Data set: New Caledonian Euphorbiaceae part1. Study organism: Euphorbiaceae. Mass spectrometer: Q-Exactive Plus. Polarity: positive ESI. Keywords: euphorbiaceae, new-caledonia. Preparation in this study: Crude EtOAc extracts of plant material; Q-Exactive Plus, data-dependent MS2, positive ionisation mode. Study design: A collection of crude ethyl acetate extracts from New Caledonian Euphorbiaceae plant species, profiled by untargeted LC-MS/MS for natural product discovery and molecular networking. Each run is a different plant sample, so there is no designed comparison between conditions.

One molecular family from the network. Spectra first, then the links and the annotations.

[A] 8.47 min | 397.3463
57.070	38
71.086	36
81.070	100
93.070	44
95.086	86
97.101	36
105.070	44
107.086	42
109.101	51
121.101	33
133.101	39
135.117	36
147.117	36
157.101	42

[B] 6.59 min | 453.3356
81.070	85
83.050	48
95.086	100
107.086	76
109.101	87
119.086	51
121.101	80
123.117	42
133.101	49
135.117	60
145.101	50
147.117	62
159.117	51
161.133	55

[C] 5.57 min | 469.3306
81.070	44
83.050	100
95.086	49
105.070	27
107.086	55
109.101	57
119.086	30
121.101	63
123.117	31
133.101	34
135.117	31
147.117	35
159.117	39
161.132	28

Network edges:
C vs B: delta m/z 15.995, +O
B vs A: delta m/z 55.989, +C2O2

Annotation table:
C: Level 3: C30H44O4 | [M+H]+ | CC1(C(=O)O)CCC2(C)CCC3(C)C(=C2C1)CC(=O)C1C2(C)CCC(=O)C(C)(C)C2CCC13C or isomer
B: Assigned ions: 109.101 C8H13+, 95.086 C7H11+. [M+H-H2O]+ of enoxolone (C30H46O4); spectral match. CC1(C(=O)O)CCC2(C)CCC3(C)C(=CC(=O)C4C5(C)CCC(O)C(C)(C)C5CCC43C)C2C1 Regioisomers cannot be ruled out by MS2. (Prenol lipids)
A: Neutral formula C28H44O ([M+H]+); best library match ergocalciferol, SMILES C=C1CCC(O)CC1=CC=C1CCCC2(C)C1CCC2C(C)C=CC(C)C(C)C. (Lipids and lipid-like molecules > Steroids and steroid derivatives)
